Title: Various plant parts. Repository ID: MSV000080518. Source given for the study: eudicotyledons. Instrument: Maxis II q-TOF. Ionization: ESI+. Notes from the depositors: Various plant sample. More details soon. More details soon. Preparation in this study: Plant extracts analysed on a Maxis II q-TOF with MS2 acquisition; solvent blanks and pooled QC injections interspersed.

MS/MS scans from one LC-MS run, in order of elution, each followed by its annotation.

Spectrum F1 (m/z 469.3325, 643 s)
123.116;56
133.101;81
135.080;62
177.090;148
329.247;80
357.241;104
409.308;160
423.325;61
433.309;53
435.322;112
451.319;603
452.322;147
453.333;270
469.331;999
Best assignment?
Composition C30H45O4+; not identified further.
Fragment ions: 135.080 = C9H11O+; 177.090 = C11H13O2+; 329.247 = C22H33O2+; 357.241 = C23H33O3+; 409.308 = C28H41O2+ loss of C2H4O2; 423.325 = C29H43O2+ loss of CH2O2; 433.309 = C30H41O2+ loss of 2 H2O; 451.319 = C30H43O3+ loss of H2O; 469.331 = precursor

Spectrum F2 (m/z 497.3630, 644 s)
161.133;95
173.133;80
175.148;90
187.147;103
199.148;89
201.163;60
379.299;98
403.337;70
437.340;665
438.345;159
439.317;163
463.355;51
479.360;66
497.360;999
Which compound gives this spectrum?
Composition C32H49O4+; not identified further.
Fragment ions: 173.133 = C13H17+; 187.147 = C14H19+; 199.148 = C15H19+; 379.299 = C27H39O+; 403.337 = C30H43+ loss of C2H6O4; 437.340 = C30H45O2+ loss of C2H4O2; 497.360 = precursor

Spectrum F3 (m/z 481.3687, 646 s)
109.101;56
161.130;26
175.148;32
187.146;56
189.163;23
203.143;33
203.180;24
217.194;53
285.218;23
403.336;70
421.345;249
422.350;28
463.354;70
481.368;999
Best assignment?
Composition C32H49O3+; not identified further.
Fragment ions: 109.101 = C8H13+; 189.163 = C14H21+; 203.143 = C14H19O+; 203.180 = C15H23+; 217.194 = C16H25+; 403.336 = C30H43+ loss of C2H6O3; 421.345 = C30H45O+ loss of C2H4O2; 481.368 = precursor

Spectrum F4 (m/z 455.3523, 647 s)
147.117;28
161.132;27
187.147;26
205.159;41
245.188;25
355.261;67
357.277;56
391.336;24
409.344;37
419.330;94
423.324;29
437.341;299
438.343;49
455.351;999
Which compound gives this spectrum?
Composition C30H47O3+; not identified further.
Fragment ions: 205.159 = C14H21O+; 357.277 = C24H37O2+ loss of C6H10O; 391.336 = C29H43+ loss of CH2O2 + H2O; 409.344 = C29H45O+ loss of CH2O2; 419.330 = C30H43O+ loss of 2 H2O; 423.324 = C29H43O2+ loss of CH4O; 437.341 = C30H45O2+ loss of H2O; 455.351 = precursor

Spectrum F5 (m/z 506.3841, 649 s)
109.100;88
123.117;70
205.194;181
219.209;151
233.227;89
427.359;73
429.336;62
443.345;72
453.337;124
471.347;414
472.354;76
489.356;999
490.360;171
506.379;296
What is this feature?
Composition C30H52NO5+; not identified further.
Fragment ions: 109.100 = C8H13+; 205.194 = C15H25+; 233.227 = C17H29+; 427.359 = C29H47O2+ loss of CH5NO3; 429.336 = C28H45O3+ loss of C2H7NO2; 453.337 = C30H45O3+ loss of 2 H2O + NH3; 471.347 = C30H47O4+ loss of H2O + NH3; 489.356 = C30H49O5+ loss of NH3; 506.379 = precursor

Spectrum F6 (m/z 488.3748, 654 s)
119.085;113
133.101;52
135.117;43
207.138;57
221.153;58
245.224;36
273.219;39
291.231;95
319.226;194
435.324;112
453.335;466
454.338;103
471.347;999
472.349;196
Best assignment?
Composition C30H50NO4+; not identified further.
Fragment ions: 119.085 = C9H11+; 207.138 = C13H19O2+; 221.153 = C14H21O2+; 291.231 = C19H31O2+; 319.226 = C20H31O3+; 435.324 = C30H43O2+ loss of 2 H2O + NH3; 453.335 = C30H45O3+ loss of H2O + NH3; 471.347 = C30H47O4+ loss of NH3

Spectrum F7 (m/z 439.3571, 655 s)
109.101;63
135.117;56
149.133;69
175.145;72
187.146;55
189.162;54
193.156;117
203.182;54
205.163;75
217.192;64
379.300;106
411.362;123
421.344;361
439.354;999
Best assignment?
Composition C30H47O2+; not identified further.
Fragment ions: 109.101 = C8H13+; 379.300 = C27H39O+ loss of C3H8O; 411.362 = C29H47O+ loss of CO; 421.344 = C30H45O+ loss of H2O; 439.354 = precursor

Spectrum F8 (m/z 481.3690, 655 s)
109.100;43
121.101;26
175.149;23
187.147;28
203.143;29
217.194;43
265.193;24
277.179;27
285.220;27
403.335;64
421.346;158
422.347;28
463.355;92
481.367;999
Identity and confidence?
Composition C32H49O3+; not identified further.
Fragment ions: 109.100 = C8H13+; 203.143 = C14H19O+; 217.194 = C16H25+; 277.179 = C17H25O3+; 285.220 = C20H29O+; 403.335 = C30H43+ loss of C2H6O3; 421.346 = C30H45O+ loss of C2H4O2; 463.355 = C32H47O2+ loss of H2O; 481.367 = precursor

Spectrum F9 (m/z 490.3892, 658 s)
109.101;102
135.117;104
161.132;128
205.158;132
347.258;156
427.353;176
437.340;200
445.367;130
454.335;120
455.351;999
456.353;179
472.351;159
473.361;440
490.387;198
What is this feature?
Composition C30H52NO4+; not identified further.
Fragment ions: 109.101 = C8H13+; 205.158 = C14H21O+; 347.258 = C22H35O3+; 437.340 = C30H45O2+ loss of 2 H2O + NH3; 445.367 = C29H49O3+ loss of CH3NO; 455.351 = C30H47O3+ loss of H2O + NH3; 473.361 = C30H49O4+ loss of NH3; 490.387 = precursor

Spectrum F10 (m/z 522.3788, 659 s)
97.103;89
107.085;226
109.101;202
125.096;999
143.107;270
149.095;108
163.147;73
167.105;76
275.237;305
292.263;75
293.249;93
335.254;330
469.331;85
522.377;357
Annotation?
Composition C30H52NO6+; not identified further.
Fragment ions: 107.085 = C8H11+; 109.101 = C8H13+; 125.096 = C8H13O+; 143.107 = C8H15O2+; 275.237 = C19H31O+; 292.263 = C19H34NO+; 293.249 = C19H33O2+; 469.331 = C30H45O4+ loss of 2 H2O + NH3; 522.377 = precursor

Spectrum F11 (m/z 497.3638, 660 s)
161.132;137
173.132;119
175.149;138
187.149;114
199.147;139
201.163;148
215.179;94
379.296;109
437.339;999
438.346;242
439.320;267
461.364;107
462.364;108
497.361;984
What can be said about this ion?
Composition C32H49O4+; not identified further.
Fragment ions: 173.132 = C13H17+; 187.149 = C14H19+; 199.147 = C15H19+; 201.163 = C15H21+; 215.179 = C16H23+; 437.339 = C30H45O2+ loss of C2H4O2; 439.320 = C29H43O3+ loss of C3H6O; 497.361 = precursor

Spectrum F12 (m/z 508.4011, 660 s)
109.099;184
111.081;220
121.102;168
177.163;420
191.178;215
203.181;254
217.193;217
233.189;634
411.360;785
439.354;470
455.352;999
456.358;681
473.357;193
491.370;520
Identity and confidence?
Likely formula C30H50O5 ([M+NH4]+, ion C30H54NO5+).
Fragment ions: 111.081 = C7H11O+; 177.163 = C13H21+; 233.189 = C16H25O+; 411.360 = C29H47O+ loss of CH7NO4; 455.352 = C30H47O3+ loss of 2 H2O + NH3; 456.358 = C30H48O3+•

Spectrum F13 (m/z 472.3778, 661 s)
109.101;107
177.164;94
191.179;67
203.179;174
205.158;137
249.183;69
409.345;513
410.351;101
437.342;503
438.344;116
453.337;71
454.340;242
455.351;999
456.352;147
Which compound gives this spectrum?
Likely formula C30H46O3 ([M+NH4]+, ion C30H50NO3+).
Fragment ions: 109.101 = C8H13+; 177.164 = C13H21+; 191.179 = C14H23+; 203.179 = C15H23+; 205.158 = C14H21O+; 409.345 = C29H45O+ loss of CH5NO2; 437.342 = C30H45O2+ loss of H2O + NH3; 455.351 = C30H47O3+ loss of NH3

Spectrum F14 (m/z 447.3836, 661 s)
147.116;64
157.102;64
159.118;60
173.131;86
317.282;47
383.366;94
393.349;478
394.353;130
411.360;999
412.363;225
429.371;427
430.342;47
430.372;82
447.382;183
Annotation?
Likely formula C29H50O3 ([M+H]+, ion C29H51O3+). Likely class: Steroids and steroid derivatives.
Fragment ions: 157.102 = C12H13+; 317.282 = C22H37O+; 383.366 = C28H47+ loss of CH2O2 + H2O; 411.360 = C29H47O+ loss of 2 H2O; 429.371 = C29H49O2+ loss of H2O; 447.382 = precursor

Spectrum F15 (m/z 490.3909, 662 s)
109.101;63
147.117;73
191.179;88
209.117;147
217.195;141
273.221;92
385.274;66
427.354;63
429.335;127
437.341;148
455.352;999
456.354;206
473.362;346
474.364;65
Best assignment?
Likely formula C30H48O4 ([M+NH4]+, ion C30H52NO4+).
Fragment ions: 109.101 = C8H13+; 191.179 = C14H23+; 209.117 = C12H17O3+; 217.195 = C16H25+; 273.221 = C19H29O+; 429.335 = C28H45O3+ loss of C2H7NO; 437.341 = C30H45O2+ loss of 2 H2O + NH3; 455.352 = C30H47O3+ loss of H2O + NH3; 473.362 = C30H49O4+ loss of NH3

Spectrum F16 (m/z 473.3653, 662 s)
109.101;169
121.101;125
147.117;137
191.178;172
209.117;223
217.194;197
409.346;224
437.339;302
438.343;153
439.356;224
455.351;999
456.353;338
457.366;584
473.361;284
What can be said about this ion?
Composition C30H49O4+; not identified further. Another ion of the same compound would help confirm this.
Fragment ions: 109.101 = C8H13+; 209.117 = C12H17O3+; 217.194 = C16H25+; 409.346 = C29H45O+ loss of CH2O2 + H2O; 437.339 = C30H45O2+ loss of 2 H2O; 455.351 = C30H47O3+ loss of H2O; 473.361 = precursor

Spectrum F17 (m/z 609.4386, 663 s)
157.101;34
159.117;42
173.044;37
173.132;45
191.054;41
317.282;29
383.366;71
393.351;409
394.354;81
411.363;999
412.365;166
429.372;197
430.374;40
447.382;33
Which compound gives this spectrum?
Likely formula C35H60O8 ([M+H]+, ion C35H61O8+). Likely class: Steroids and steroid derivatives.
Fragment ions: 159.117 = C12H15+; 173.132 = C13H17+; 191.054 = C7H11O6+; 383.366 = C28H47+; 411.363 = C29H47O+; 429.372 = C29H49O2+

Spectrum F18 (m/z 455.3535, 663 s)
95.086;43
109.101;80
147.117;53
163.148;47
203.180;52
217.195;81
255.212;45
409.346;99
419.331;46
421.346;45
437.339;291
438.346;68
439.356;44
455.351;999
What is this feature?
Composition C30H47O3+; not identified further.
Fragment ions: 95.086 = C7H11+; 109.101 = C8H13+; 203.180 = C15H23+; 217.195 = C16H25+; 255.212 = C19H27+; 409.346 = C29H45O+ loss of CH2O2; 419.331 = C30H43O+ loss of 2 H2O; 437.339 = C30H45O2+ loss of H2O; 455.351 = precursor

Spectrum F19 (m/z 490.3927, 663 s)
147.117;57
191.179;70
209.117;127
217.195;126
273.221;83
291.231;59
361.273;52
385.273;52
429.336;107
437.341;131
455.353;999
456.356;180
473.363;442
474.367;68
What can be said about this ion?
Likely formula C30H48O4 ([M+NH4]+, ion C30H52NO4+).
Fragment ions: 191.179 = C14H23+; 209.117 = C12H17O3+; 217.195 = C16H25+; 273.221 = C19H29O+; 291.231 = C19H31O2+; 361.273 = C23H37O3+; 429.336 = C28H45O3+ loss of C2H7NO; 437.341 = C30H45O2+ loss of 2 H2O + NH3; 455.353 = C30H47O3+ loss of H2O + NH3; 473.363 = C30H49O4+ loss of NH3

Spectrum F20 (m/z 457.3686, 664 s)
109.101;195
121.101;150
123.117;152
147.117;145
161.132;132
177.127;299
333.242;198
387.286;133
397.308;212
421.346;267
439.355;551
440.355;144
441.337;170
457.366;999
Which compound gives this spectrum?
Composition C30H49O3+; not identified further. Possibly an in-source product of F16.
Fragment ions: 109.101 = C8H13+; 177.127 = C12H17O+; 333.242 = C21H33O3+; 397.308 = C27H41O2+ loss of C3H8O; 421.346 = C30H45O+ loss of 2 H2O; 439.355 = C30H47O2+ loss of H2O; 441.337 = C29H45O3+ loss of CH4; 457.366 = precursor

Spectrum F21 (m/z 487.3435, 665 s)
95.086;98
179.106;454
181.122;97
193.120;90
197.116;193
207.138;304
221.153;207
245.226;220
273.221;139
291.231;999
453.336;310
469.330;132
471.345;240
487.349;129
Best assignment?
Tentative composition C30H47O5+.
Fragment ions: 95.086 = C7H11+; 179.106 = C11H15O2+; 181.122 = C11H17O2+; 197.116 = C11H17O3+; 207.138 = C13H19O2+; 221.153 = C14H21O2+; 245.226 = C18H29+; 273.221 = C19H29O+; 291.231 = C19H31O2+; 469.330 = C30H45O4+ loss of H2O

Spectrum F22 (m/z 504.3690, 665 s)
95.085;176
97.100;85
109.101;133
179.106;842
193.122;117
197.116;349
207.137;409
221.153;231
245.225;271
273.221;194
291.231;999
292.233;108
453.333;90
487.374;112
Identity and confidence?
Likely formula C30H46O5 ([M+NH4]+, ion C30H50NO5+).
Fragment ions: 95.085 = C7H11+; 109.101 = C8H13+; 179.106 = C11H15O2+; 193.122 = C12H17O2+; 197.116 = C11H17O3+; 207.137 = C13H19O2+; 221.153 = C14H21O2+; 273.221 = C19H29O+; 291.231 = C19H31O2+

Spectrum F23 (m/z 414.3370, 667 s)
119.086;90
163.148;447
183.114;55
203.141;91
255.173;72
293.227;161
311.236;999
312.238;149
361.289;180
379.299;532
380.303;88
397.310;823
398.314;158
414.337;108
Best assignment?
Likely formula C27H40O2 ([M+NH4]+, ion C27H44NO2+).
Fragment ions: 119.086 = C9H11+; 311.236 = C22H31O+; 361.289 = C27H37+ loss of 2 H2O + NH3; 379.299 = C27H39O+ loss of H2O + NH3; 397.310 = C27H41O2+ loss of NH3; 414.337 = precursor

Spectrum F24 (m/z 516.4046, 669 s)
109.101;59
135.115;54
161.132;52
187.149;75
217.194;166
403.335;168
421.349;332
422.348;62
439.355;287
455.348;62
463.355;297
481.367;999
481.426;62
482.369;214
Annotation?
Likely formula C32H50O4 ([M+NH4]+, ion C32H54NO4+).
Fragment ions: 109.101 = C8H13+; 217.194 = C16H25+; 403.335 = C30H43+; 421.349 = C30H45O+ loss of C2H9NO3; 439.355 = C30H47O2+ loss of C2H7NO2; 463.355 = C32H47O2+ loss of 2 H2O + NH3; 481.367 = C32H49O3+ loss of H2O + NH3

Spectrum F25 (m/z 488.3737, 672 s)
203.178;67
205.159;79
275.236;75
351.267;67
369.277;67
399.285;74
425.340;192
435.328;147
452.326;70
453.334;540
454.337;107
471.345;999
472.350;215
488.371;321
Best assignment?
Composition C30H50NO4+; not identified further.
Fragment ions: 205.159 = C14H21O+; 275.236 = C19H31O+; 369.277 = C25H37O2+; 425.340 = C29H45O2+ loss of CH5NO2; 435.328 = C30H43O2+ loss of 2 H2O + NH3; 453.334 = C30H45O3+ loss of H2O + NH3; 471.345 = C30H47O4+ loss of NH3; 488.371 = precursor

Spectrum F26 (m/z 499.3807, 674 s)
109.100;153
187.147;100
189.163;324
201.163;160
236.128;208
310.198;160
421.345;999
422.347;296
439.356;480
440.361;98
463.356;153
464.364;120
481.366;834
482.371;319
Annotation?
Composition C32H51O4+; not identified further. Likely class: Prenol lipids.
Fragment ions: 187.147 = C14H19+; 189.163 = C14H21+; 201.163 = C15H21+; 421.345 = C30H45O+ loss of C2H6O3; 439.356 = C30H47O2+ loss of C2H4O2; 463.356 = C32H47O2+ loss of 2 H2O; 464.364 = C32H48O2+•; 481.366 = C32H49O3+ loss of H2O

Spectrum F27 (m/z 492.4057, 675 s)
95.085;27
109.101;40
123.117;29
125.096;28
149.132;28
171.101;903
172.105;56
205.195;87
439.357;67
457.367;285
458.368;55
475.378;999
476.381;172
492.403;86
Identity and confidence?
Composition C30H54NO4+; not identified further.
Fragment ions: 171.101 = C9H15O3+; 205.195 = C15H25+; 439.357 = C30H47O2+ loss of 2 H2O + NH3; 457.367 = C30H49O3+ loss of H2O + NH3; 475.378 = C30H51O4+ loss of NH3; 492.403 = precursor

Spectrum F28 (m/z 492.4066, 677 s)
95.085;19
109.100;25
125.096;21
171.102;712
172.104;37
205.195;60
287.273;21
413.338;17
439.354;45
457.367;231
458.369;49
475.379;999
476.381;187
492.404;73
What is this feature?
Likely formula C30H50O4 ([M+NH4]+, ion C30H54NO4+).
Fragment ions: 171.102 = C9H15O3+; 205.195 = C15H25+; 457.367 = C30H49O3+ loss of H2O + NH3; 475.379 = C30H51O4+ loss of NH3; 492.404 = precursor

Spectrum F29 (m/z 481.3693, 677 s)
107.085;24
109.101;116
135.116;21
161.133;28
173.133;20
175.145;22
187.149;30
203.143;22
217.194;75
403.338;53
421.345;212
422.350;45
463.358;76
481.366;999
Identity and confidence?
Composition C32H49O3+; not identified further.
Fragment ions: 107.085 = C8H11+; 109.101 = C8H13+; 173.133 = C13H17+; 187.149 = C14H19+; 203.143 = C14H19O+; 403.338 = C30H43+ loss of C2H6O3; 421.345 = C30H45O+ loss of C2H4O2; 463.358 = C32H47O2+ loss of H2O; 481.366 = precursor

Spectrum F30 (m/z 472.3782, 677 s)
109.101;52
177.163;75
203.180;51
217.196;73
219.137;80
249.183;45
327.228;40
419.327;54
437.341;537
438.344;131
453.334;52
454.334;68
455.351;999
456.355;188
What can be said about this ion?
Likely formula C30H46O3 ([M+NH4]+, ion C30H50NO3+).
Fragment ions: 109.101 = C8H13+; 177.163 = C13H21+; 203.180 = C15H23+; 217.196 = C16H25+; 219.137 = C14H19O2+; 437.341 = C30H45O2+ loss of H2O + NH3; 455.351 = C30H47O3+ loss of NH3

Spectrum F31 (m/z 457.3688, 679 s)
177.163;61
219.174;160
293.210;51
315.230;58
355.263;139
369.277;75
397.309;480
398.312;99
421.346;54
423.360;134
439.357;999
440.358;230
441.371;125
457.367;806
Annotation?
Composition C30H49O3+; not identified further.
Fragment ions: 177.163 = C13H21+; 219.174 = C15H23O+; 293.210 = C18H29O3+; 315.230 = C21H31O2+; 355.263 = C24H35O2+; 369.277 = C25H37O2+ loss of C5H12O; 397.309 = C27H41O2+ loss of C3H8O; 421.346 = C30H45O+ loss of 2 H2O; 439.357 = C30H47O2+ loss of H2O; 457.367 = precursor

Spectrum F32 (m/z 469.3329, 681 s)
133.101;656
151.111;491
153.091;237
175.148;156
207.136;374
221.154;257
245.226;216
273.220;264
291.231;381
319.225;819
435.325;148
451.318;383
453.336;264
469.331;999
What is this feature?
Composition C30H45O4+; not identified further.
Fragment ions: 151.111 = C10H15O+; 153.091 = C9H13O2+; 221.154 = C14H21O2+; 245.226 = C18H29+; 273.220 = C19H29O+; 291.231 = C19H31O2+; 319.225 = C20H31O3+; 451.318 = C30H43O3+ loss of H2O; 469.331 = precursor

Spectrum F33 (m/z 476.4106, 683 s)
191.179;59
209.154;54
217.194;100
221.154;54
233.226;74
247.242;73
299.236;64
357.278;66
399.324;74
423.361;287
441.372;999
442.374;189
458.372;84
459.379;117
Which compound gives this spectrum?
Likely formula C30H50O3 ([M+NH4]+, ion C30H54NO3+).
Fragment ions: 191.179 = C14H23+; 209.154 = C13H21O2+; 217.194 = C16H25+; 221.154 = C14H21O2+; 233.226 = C17H29+; 247.242 = C18H31+; 399.324 = C27H43O2+ loss of C3H11NO; 423.361 = C30H47O+ loss of 2 H2O + NH3; 441.372 = C30H49O2+ loss of H2O + NH3
